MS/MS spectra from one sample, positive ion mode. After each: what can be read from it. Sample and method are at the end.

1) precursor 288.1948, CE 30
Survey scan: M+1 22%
(119.085, 100) [C9H11+ (C9H15NO2 lost)]; (135.080, 26) [C9H11O+ (C9H15NO lost)]; (107.049, 20) [C7H7O+ (C11H19NO lost)]; (91.055, 7) [C7H7+ (C11H19NO2 lost)];
(169.884, 5); (237.024, 4)
What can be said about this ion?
C18H26NO2+; most likely C18H22O2 as [M+NH4]+. No structure assigned. Likely class: Benzene and substituted derivatives. Estimated probability 0.97. Observed at 38 s.
Possible structures for C18H22O2 [M+NH4]+ (probability): Dicumyl peroxide, CC(C)(OOC(C)(C)c1ccccc1)c1ccccc1 0.10; none of these 0.90

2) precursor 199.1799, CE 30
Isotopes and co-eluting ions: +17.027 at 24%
(74.097, 100) [C4H12N+ (C7H11NO lost)]; (199.181, 60) [precursor]; (100.076, 32) [C5H10NO+ (C6H13N lost)]; (72.045, 13) [C3H6NO+ (C8H17N lost)];
(69.071, 13) [C5H9+ (C6H14N2O lost)]; (83.086, 12) [C6H11+ (C5H12N2O lost)]; (81.071, 8) [C6H9+ (C5H14N2O lost)]; (111.118, 8) [C8H15+ (C3H8N2O lost)];
(95.085, 8) [C7H11+ (C4H12N2O lost)]; (121.101, 7) [C9H13+ (C2H10N2O lost)]; (163.148, 5); (85.065, 4) [C5H9O+ (C6H14N2 lost)];
(93.071, 4) [C7H9+ (C4H14N2O lost)]; (89.941, 4)
Annotation?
C11H23N2O+; most likely C11H22N2O as [M+H]+. No structure assigned. Likely class: Organic carbonic acids and derivatives. Estimated probability 0.96. Observed at 37 s.
Possible structures for C11H22N2O [M+H]+ (probability): 3-cyclohexyl-1,1-diethylurea, CCN(CC)C(=O)NC1CCCCC1 0.17; none of these 0.83

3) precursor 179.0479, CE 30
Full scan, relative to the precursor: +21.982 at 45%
(76.022, 100) [C2H6NS+ (C3H5NO3 lost)]; (162.022, 41) [C5H8NO3S+ (NH3 lost)]; (116.016, 26) [C4H6NOS+ (CH5NO2 lost)]; (144.011, 23) [C5H6NO2S+ (H2O + NH3 lost)];
(58.996, 7) [C2H3S+ (C3H8N2O3 lost)]
Best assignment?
Cys-gly, NC(CS)C(=O)NCC(=O)O or a close isomer (C5H10N2O3S, [M+H]+). Likely class: Carboxylic acids and derivatives. Estimated probability 0.92. Observed at 80 s.
Possible structures for C5H10N2O3S [M+H]+ (probability): Cys-gly, NC(CS)C(=O)NCC(=O)O 0.92; none of these 0.08

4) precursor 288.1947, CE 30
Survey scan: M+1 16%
(119.085, 100) [C9H11+ (C9H15NO2 lost)]; (135.080, 31) [C9H11O+ (C9H15NO lost)]; (107.049, 23) [C7H7O+ (C11H19NO lost)]; (95.050, 7) [C6H7O+ (C12H19NO lost)]
What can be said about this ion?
C18H26NO2+; most likely C18H22O2 as [M+NH4]+. No structure assigned. Likely class: Benzene and substituted derivatives. Estimated probability 0.98. Observed at 48 s.
Possible structures for C18H22O2 [M+NH4]+ (probability): Dicumyl peroxide, CC(C)(OOC(C)(C)c1ccccc1)c1ccccc1 0.10; none of these 0.90

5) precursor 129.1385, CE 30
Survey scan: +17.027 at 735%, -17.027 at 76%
(112.112, 100) [C7H14N+ (NH3 lost)]; (129.139, 77) [precursor]; (84.045, 64); (58.066, 14) [C3H8N+ (C4H9N lost)];
(72.082, 12) [C4H10N+ (C3H7N lost)]; (86.006, 8); (113.116, 4)
What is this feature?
Ion formula C7H17N2+; adduct and structure open. May be an in-source fragment. Estimated probability 1.00. Observed at 56 s.

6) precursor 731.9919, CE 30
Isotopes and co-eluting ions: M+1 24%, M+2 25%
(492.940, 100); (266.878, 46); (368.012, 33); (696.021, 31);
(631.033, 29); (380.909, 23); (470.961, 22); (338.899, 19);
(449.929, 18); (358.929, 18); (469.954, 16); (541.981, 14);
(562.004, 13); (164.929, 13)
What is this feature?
Unassigned. Observed at 81 s.

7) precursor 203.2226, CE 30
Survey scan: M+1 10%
(129.139, 100) [C7H17N2+ (piece *CCCCNCCCN)]; (112.112, 38); (203.222, 16) [precursor]
Identity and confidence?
Spermine, C10H26N4, [M+H]+, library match (level 2). SMILES NCCCNCCCCNCCCN. Belongs to Organonitrogen compounds. Observed at 54 s.

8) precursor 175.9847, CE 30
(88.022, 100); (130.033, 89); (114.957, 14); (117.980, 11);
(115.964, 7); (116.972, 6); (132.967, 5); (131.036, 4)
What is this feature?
Unassigned. Observed at 42 s.

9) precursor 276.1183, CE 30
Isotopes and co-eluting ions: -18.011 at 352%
(130.049, 100) [C5H8NO3+ (C5H10N2O3 lost)]; (200.085, 80); (258.110, 65) [C10H16N3O5+ (H2O lost)]; (84.045, 55) [C4H6NO+ (C6H12N2O5 lost)];
(147.077, 45) [C5H11N2O3+ (C5H7NO3 lost)]; (160.035, 43) [C4H6N3O4+ (C6H12O2 lost)]; (180.904, 32); (241.083, 30) [C10H13N2O5+ (H2O + NH3 lost)];
(80.948, 24); (102.055, 22) [C4H8NO2+ (C6H10N2O4 lost)]; (82.946, 22); (174.020, 17);
(148.060, 17); (259.091, 17)
What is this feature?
Ion formula C10H18N3O6+; adduct and structure open. Likely class: Carboxylic acids and derivatives. Estimated probability 1.00. Observed at 82 s.

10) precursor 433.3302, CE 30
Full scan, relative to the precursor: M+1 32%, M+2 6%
(71.086, 100) [C5H11+]; (85.102, 84) [C6H13+]; (149.023, 83) [C8H5O3+]; (57.071, 52) [C4H9+];
(315.759, 6); (176.125, 6); (257.016, 6)
What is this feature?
Ion formula C27H45O4+; adduct and structure open. Likely class: Benzene and substituted derivatives. Estimated probability 1.00. Observed at 39 s.

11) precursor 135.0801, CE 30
(107.049, 100) [C7H7O+ (C2H4 lost)]; (135.080, 98) [precursor]; (55.935, 52); (95.049, 52) [C6H7O+ (C3H4 lost)];
(84.960, 46); (91.055, 42) [C7H7+ (C2H4O lost)]; (58.944, 29); (104.948, 25);
(90.948, 24); (79.055, 19) [C6H7+ (C3H4O lost)]; (57.917, 19); (87.889, 16)
What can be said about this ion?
Ion formula C9H11O+; adduct and structure open. Estimated probability 1.00. Observed at 28 s.

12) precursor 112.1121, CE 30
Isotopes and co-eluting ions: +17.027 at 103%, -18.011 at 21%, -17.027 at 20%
(112.112, 100) [precursor]; (84.081, 25) [C5H10N+ (C2H4 lost)]; (70.066, 3) [C4H8N+ (C3H6 lost)]; (55.055, 3) [C4H7+ (C3H7N lost)];
(67.055, 2) [C5H7+ (C2H7N lost)]; (83.086, 2) [C6H11+ (CH3N lost)]; (96.008, 2)
Which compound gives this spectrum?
Ion formula C7H14N+; adduct and structure open. May be an in-source fragment. Estimated probability 1.00. Observed at 55 s.

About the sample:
Organism or sample type: Homo sapiens
Instrument: Agilent 6545 QTOF
Strain: MDA-MB-231
Extract: 80% methanol
Genotype: control (empty vector)
Material: breast cancer cells
Run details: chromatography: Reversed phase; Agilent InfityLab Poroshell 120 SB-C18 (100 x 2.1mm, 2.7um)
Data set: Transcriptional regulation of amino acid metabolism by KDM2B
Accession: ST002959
